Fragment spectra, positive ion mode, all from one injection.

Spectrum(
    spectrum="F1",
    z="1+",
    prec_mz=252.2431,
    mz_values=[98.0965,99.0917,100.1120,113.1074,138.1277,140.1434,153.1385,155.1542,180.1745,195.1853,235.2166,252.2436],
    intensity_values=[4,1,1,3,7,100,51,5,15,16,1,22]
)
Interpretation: Ion C15H30N3+, likely [M+H]+ of C15H29N3; structure open. Retention time: 4623 s.
Fragment ions: 252.2436 C15H30N3+ precursor | 195.1853 C12H23N2+ loss of C3H7N | 180.1745 C12H22N+ loss of C3H8N2 | 155.1542 C9H19N2+ loss of C6H11N | 153.1385 C9H17N2+ loss of C6H13N | 140.1434 C9H18N+ | 138.1277 C9H16N+ | 98.0965 C6H12N+

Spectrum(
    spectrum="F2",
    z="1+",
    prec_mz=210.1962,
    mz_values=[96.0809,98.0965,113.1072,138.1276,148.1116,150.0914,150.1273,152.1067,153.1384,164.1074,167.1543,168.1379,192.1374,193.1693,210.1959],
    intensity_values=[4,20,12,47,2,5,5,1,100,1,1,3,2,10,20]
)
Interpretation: Ion C12H24N3+, likely [M+H]+ of C12H23N3; structure open. Retention time: 4607 s.
Fragment ions: 210.1959 C12H24N3+ precursor | 193.1693 C12H21N2+ loss of NH3 | 153.1384 C9H17N2+ loss of C3H7N | 150.1273 C10H16N+ loss of C2H8N2 | 138.1276 C9H16N+ loss of C3H8N2 | 113.1072 C6H13N2+ loss of C6H11N | 98.0965 C6H12N+ | 96.0809 C6H10N+

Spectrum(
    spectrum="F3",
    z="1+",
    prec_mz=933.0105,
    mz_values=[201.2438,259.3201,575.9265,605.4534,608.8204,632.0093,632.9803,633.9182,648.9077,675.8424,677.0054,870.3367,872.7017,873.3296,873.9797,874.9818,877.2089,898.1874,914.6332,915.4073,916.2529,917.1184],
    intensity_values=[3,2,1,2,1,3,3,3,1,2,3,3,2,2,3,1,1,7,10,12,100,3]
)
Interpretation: No confident match or formula. Retention time: 4488 s.

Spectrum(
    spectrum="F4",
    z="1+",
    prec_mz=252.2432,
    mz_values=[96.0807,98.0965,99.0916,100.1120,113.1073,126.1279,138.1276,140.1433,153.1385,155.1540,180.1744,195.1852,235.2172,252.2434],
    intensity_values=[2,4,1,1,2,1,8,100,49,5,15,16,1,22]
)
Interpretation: Ion C15H30N3+, likely [M+H]+ of C15H29N3; structure open. Retention time: 4684 s.
Fragment ions: 252.2434 C15H30N3+ precursor | 195.1852 C12H23N2+ loss of C3H7N | 180.1744 C12H22N+ loss of C3H8N2 | 155.1540 C9H19N2+ loss of C6H11N | 153.1385 C9H17N2+ loss of C6H13N | 140.1433 C9H18N+ | 138.1276 C9H16N+ | 98.0965 C6H12N+

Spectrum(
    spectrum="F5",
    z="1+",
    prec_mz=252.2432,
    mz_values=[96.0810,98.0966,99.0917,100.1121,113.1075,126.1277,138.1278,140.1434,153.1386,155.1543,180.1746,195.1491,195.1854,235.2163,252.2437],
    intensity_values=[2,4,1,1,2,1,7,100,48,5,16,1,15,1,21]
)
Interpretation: Ion C15H30N3+, likely [M+H]+ of C15H29N3; structure open. Retention time: 4494 s.
Fragment ions: 252.2437 C15H30N3+ precursor | 195.1854 C12H23N2+ loss of C3H7N | 180.1746 C12H22N+ loss of C3H8N2 | 155.1543 C9H19N2+ loss of C6H11N | 153.1386 C9H17N2+ loss of C6H13N | 140.1434 C9H18N+ | 138.1278 C9H16N+

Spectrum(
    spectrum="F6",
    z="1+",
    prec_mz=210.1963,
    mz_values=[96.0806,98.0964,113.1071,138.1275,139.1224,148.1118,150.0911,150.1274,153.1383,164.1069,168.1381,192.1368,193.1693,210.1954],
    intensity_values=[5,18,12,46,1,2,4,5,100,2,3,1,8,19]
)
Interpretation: Ion C12H24N3+, likely [M+H]+ of C12H23N3; structure open. Retention time: 4733 s.
Fragment ions: 210.1954 C12H24N3+ precursor | 193.1693 C12H21N2+ loss of NH3 | 153.1383 C9H17N2+ loss of C3H7N | 150.1274 C10H16N+ loss of C2H8N2 | 138.1275 C9H16N+ loss of C3H8N2 | 113.1071 C6H13N2+ loss of C6H11N | 98.0964 C6H12N+ | 96.0806 C6H10N+

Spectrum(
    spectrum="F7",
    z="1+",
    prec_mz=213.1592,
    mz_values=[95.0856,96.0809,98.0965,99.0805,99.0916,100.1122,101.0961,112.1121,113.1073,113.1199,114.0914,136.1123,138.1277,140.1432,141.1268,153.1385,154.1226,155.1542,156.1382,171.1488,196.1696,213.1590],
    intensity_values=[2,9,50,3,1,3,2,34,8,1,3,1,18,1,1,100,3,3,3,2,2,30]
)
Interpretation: Ion C11H21N2O2+, likely [M+H]+ of C11H20N2O2; structure open. Retention time: 4571 s.
Fragment ions: 213.1590 C11H21N2O2+ precursor | 153.1385 C9H17N2+ loss of C2H4O2 | 138.1277 C9H16N+ loss of C2H5NO2 | 113.1073 C6H13N2+ | 112.1121 C7H14N+ | 98.0965 C6H12N+ | 96.0809 C6H10N+

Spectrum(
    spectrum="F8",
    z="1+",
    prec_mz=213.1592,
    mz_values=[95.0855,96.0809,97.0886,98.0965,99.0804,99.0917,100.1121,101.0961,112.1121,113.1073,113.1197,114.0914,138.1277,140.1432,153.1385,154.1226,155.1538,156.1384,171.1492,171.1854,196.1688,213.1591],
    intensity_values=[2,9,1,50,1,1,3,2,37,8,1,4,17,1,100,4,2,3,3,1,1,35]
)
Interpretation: Ion C11H21N2O2+, likely [M+H]+ of C11H20N2O2; structure open. Retention time: 4443 s.
Fragment ions: 213.1591 C11H21N2O2+ precursor | 154.1226 C9H16NO+ loss of C2H5NO | 153.1385 C9H17N2+ loss of C2H4O2 | 138.1277 C9H16N+ loss of C2H5NO2 | 114.0914 C6H12NO+ loss of C5H9NO | 113.1073 C6H13N2+ | 112.1121 C7H14N+ | 98.0965 C6H12N+ | 96.0809 C6H10N+

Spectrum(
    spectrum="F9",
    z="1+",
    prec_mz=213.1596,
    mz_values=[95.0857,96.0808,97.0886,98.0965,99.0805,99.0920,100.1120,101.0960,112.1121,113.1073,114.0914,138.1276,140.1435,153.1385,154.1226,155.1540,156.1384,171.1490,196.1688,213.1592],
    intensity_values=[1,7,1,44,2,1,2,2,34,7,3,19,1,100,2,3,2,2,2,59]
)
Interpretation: Ion C11H21N2O2+, likely [M+H]+ of C11H20N2O2; structure open. Retention time: 4700 s.
Fragment ions: 213.1592 C11H21N2O2+ precursor | 153.1385 C9H17N2+ loss of C2H4O2 | 138.1276 C9H16N+ loss of C2H5NO2 | 113.1073 C6H13N2+ | 112.1121 C7H14N+ | 98.0965 C6H12N+ | 96.0808 C6H10N+

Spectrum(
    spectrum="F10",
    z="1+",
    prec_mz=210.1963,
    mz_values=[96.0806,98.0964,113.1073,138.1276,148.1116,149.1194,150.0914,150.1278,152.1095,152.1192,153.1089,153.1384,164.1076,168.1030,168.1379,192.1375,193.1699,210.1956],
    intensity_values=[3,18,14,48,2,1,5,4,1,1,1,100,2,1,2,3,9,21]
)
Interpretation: Ion C12H24N3+, likely [M+H]+ of C12H23N3; structure open. Retention time: 4538 s.
Fragment ions: 210.1956 C12H24N3+ precursor | 193.1699 C12H21N2+ loss of NH3 | 153.1384 C9H17N2+ loss of C3H7N | 150.1278 C10H16N+ loss of C2H8N2 | 138.1276 C9H16N+ loss of C3H8N2 | 113.1073 C6H13N2+ loss of C6H11N | 98.0964 C6H12N+

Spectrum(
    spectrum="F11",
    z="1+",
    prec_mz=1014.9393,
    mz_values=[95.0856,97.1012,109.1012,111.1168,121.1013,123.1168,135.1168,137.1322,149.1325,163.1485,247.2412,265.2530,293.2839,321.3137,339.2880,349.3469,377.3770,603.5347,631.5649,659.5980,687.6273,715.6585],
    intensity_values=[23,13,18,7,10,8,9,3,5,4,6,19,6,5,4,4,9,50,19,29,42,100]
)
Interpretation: Lipid: TG 62:3 (C65H120O6, [M+NH4]+). Retention time: 4424 s.
Fragment ions: 715.6585 C47H87O4+ | 687.6273 C45H83O4+ | 659.5980 C43H79O4+ | 631.5649 C41H75O4+ | 603.5347 C39H71O4+ | 377.3770 C26H49O+ | 339.2880 C21H39O3+ | 321.3137 C22H41O+ | 293.2839 C20H37O+ | 265.2530 C18H33O+ | 247.2412 C18H31+ | 149.1325 C11H17+ | 135.1168 C10H15+ | 123.1168 C9H15+ | 121.1013 C9H13+ | 111.1168 C8H15+ | 109.1012 C8H13+ | 97.1012 C7H13+ | 95.0856 C7H11+

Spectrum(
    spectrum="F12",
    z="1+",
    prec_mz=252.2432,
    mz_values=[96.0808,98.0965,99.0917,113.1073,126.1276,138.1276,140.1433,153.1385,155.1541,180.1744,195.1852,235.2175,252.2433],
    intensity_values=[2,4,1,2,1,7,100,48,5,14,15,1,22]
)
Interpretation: Ion C15H30N3+, likely [M+H]+ of C15H29N3; structure open. Retention time: 4555 s.
Fragment ions: 252.2433 C15H30N3+ precursor | 195.1852 C12H23N2+ loss of C3H7N | 180.1744 C12H22N+ loss of C3H8N2 | 155.1541 C9H19N2+ loss of C6H11N | 153.1385 C9H17N2+ loss of C6H13N | 140.1433 C9H18N+ | 138.1276 C9H16N+

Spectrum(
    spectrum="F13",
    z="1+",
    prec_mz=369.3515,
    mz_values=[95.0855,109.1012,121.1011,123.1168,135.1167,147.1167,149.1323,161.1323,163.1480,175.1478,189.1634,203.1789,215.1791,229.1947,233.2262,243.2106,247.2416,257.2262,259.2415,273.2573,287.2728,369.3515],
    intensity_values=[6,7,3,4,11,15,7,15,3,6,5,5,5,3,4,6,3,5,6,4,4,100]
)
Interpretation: Composition C27H45+; not identified further. Likely class: Steroids and steroid derivatives. Retention time: 4454 s.
Fragment ions: 369.3515 C27H45+ precursor | 287.2728 C21H35+ loss of C6H10 | 273.2573 C20H33+ loss of C7H12 | 259.2415 C19H31+ | 257.2262 C19H29+ | 247.2416 C18H31+ | 243.2106 C18H27+ | 233.2262 C17H29+ | 229.1947 C17H25+ | 215.1791 C16H23+ | 203.1789 C15H23+ | 189.1634 C14H21+ | 175.1478 C13H19+ | 163.1480 C12H19+ | 161.1323 C12H17+ | 149.1323 C11H17+ | 147.1167 C11H15+ | 135.1167 C10H15+ | 123.1168 C9H15+ | 121.1011 C9H13+ | 109.1012 C8H13+ | 95.0855 C7H11+

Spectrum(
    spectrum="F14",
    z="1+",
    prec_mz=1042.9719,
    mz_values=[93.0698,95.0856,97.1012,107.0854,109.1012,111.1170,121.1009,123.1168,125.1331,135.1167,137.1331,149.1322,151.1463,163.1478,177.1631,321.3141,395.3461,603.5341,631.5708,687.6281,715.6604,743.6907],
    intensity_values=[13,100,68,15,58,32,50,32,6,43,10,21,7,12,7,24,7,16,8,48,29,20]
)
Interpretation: Tentative composition C67H128NO6+. Retention time: 4460 s.
Fragment ions: 743.6907 C49H91O4+ | 715.6604 C47H87O4+ | 687.6281 C45H83O4+ | 603.5341 C39H71O4+ | 321.3141 C22H41O+ | 177.1631 C13H21+ | 163.1478 C12H19+ | 149.1322 C11H17+ | 137.1331 C10H17+ | 135.1167 C10H15+ | 125.1331 C9H17+ | 123.1168 C9H15+ | 121.1009 C9H13+ | 111.1170 C8H15+ | 109.1012 C8H13+ | 107.0854 C8H11+ | 97.1012 C7H13+ | 95.0856 C7H11+ | 93.0698 C7H9+

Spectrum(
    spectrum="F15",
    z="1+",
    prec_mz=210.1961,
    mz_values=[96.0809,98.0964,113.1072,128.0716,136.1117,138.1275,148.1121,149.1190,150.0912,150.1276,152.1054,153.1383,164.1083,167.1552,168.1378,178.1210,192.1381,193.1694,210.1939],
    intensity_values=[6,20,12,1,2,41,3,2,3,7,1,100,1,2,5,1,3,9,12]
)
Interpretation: Ion C12H24N3+, likely [M+H]+ of C12H23N3; structure open. Retention time: 4417 s.
Fragment ions: 193.1694 C12H21N2+ loss of NH3 | 153.1383 C9H17N2+ loss of C3H7N | 150.1276 C10H16N+ loss of C2H8N2 | 138.1275 C9H16N+ loss of C3H8N2 | 113.1072 C6H13N2+ loss of C6H11N | 98.0964 C6H12N+ | 96.0809 C6H10N+

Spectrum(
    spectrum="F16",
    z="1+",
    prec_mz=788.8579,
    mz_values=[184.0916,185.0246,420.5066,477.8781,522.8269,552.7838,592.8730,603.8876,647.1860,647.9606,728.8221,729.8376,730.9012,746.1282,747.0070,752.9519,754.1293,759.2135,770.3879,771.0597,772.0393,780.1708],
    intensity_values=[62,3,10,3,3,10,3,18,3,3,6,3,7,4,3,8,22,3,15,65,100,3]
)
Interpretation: Unassigned. Retention time: 4419 s.

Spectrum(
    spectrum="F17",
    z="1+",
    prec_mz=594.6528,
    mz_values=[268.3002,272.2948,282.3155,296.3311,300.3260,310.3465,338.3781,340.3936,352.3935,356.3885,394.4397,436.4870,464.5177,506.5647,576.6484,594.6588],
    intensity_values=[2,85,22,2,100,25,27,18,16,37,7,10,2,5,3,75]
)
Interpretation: Composition C40H84NO+; not identified further. Likely class: Organonitrogen compounds. Retention time: 4412 s.
Fragment ions: 594.6588 C40H84NO+ precursor | 506.5647 C35H72N+ loss of C5H12O | 436.4870 C30H62N+ | 394.4397 C27H56N+ | 356.3885 C23H50NO+ | 352.3935 C24H50N+ | 340.3936 C23H50N+ | 338.3781 C23H48N+ | 310.3465 C21H44N+ | 300.3260 C19H42NO+ | 282.3155 C19H40N+ | 272.2948 C17H38NO+

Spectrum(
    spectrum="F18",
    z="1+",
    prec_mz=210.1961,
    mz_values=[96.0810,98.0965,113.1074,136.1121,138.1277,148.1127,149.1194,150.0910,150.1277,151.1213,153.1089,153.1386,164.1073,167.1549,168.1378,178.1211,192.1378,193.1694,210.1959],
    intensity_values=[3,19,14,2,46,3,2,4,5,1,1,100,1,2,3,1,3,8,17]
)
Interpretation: Ion C12H24N3+, likely [M+H]+ of C12H23N3; structure open. Retention time: 4477 s.
Fragment ions: 210.1959 C12H24N3+ precursor | 193.1694 C12H21N2+ loss of NH3 | 153.1386 C9H17N2+ loss of C3H7N | 150.1277 C10H16N+ loss of C2H8N2 | 138.1277 C9H16N+ loss of C3H8N2 | 113.1074 C6H13N2+ loss of C6H11N | 98.0965 C6H12N+

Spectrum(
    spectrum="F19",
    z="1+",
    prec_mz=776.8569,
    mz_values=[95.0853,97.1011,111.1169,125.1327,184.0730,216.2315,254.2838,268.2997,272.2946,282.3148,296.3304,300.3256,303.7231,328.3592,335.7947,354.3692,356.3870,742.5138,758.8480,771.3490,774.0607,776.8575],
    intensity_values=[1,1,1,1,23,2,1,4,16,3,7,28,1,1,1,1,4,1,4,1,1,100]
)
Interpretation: Unknown. Retention time: 4437 s.

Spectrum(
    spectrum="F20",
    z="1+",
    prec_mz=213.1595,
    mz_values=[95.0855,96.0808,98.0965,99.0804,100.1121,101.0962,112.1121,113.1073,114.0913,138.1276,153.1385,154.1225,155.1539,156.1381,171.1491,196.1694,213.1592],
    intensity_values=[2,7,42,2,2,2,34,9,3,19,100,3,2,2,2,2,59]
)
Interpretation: Ion C11H21N2O2+, likely [M+H]+ of C11H20N2O2; structure open. Retention time: 4505 s.
Fragment ions: 213.1592 C11H21N2O2+ precursor | 153.1385 C9H17N2+ loss of C2H4O2 | 138.1276 C9H16N+ loss of C2H5NO2 | 113.1073 C6H13N2+ | 112.1121 C7H14N+ | 98.0965 C6H12N+ | 96.0808 C6H10N+

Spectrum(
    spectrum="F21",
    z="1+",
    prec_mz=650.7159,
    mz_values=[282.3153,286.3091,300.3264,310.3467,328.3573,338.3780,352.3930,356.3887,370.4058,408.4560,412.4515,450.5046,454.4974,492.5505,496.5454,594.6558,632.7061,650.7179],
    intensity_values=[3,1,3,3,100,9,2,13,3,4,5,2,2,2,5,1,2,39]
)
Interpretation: Tentative composition C44H92NO+. Retention time: 4489 s.
Fragment ions: 650.7179 C44H92NO+ precursor | 496.5454 C33H70NO+ | 412.4515 C27H58NO+ | 356.3887 C23H50NO+ | 338.3780 C23H48N+ | 328.3573 C21H46NO+

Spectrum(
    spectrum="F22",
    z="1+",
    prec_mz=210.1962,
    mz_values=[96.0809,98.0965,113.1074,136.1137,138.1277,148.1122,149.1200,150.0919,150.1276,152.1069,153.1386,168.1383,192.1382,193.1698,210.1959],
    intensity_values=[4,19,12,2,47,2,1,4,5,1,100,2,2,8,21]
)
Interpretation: Ion C12H24N3+, likely [M+H]+ of C12H23N3; structure open. Retention time: 4669 s.
Fragment ions: 210.1959 C12H24N3+ precursor | 193.1698 C12H21N2+ loss of NH3 | 153.1386 C9H17N2+ loss of C3H7N | 150.1276 C10H16N+ loss of C2H8N2 | 138.1277 C9H16N+ loss of C3H8N2 | 113.1074 C6H13N2+ loss of C6H11N | 98.0965 C6H12N+ | 96.0809 C6H10N+

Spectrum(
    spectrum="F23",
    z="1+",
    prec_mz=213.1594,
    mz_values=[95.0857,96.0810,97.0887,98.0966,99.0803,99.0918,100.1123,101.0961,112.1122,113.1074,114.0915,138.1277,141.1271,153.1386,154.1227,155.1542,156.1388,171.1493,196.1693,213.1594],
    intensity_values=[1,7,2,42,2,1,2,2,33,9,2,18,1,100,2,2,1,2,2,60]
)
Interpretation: Composition C11H21N2O2+; not identified further. Retention time: 4639 s.
Fragment ions: 213.1594 C11H21N2O2+ precursor | 153.1386 C9H17N2+ loss of C2H4O2 | 138.1277 C9H16N+ loss of C2H5NO2 | 113.1074 C6H13N2+ | 112.1122 C7H14N+ | 98.0966 C6H12N+ | 96.0810 C6H10N+

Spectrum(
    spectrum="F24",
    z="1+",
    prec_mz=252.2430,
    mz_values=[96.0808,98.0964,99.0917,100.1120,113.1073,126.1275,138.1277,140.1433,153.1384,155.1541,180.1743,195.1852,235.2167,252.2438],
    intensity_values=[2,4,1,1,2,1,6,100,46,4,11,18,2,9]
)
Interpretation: Ion C15H30N3+, likely [M+H]+ of C15H29N3; structure open. Retention time: 4433 s.
Fragment ions: 252.2438 C15H30N3+ precursor | 195.1852 C12H23N2+ loss of C3H7N | 180.1743 C12H22N+ loss of C3H8N2 | 155.1541 C9H19N2+ loss of C6H11N | 153.1384 C9H17N2+ loss of C6H13N | 140.1433 C9H18N+ | 138.1277 C9H16N+ | 98.0964 C6H12N+

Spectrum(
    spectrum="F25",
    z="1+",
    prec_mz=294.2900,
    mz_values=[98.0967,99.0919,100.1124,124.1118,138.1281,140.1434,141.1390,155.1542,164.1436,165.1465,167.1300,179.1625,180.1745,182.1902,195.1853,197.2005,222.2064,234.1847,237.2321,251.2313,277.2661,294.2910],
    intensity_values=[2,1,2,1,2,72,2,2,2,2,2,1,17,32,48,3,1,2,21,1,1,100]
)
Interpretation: Ion C18H36N3+, likely [M+H]+ of C18H35N3; structure open. Retention time: 4745 s.
Fragment ions: 294.2910 C18H36N3+ precursor | 237.2321 C15H29N2+ loss of C3H7N | 197.2005 C12H25N2+ loss of C6H11N | 195.1853 C12H23N2+ loss of C6H13N | 182.1902 C12H24N+ | 180.1745 C12H22N+ | 140.1434 C9H18N+

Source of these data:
Sample origin: Homo sapiens
Mass spectrometer: LTQ Orbitrap Velos
Study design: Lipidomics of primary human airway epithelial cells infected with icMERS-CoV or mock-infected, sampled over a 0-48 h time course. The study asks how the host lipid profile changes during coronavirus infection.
Treatment: icMERS-CoV infection
Material: primary human airway epithelial cells
Method: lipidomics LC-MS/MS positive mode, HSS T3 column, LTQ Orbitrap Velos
Time: 0 h
Study: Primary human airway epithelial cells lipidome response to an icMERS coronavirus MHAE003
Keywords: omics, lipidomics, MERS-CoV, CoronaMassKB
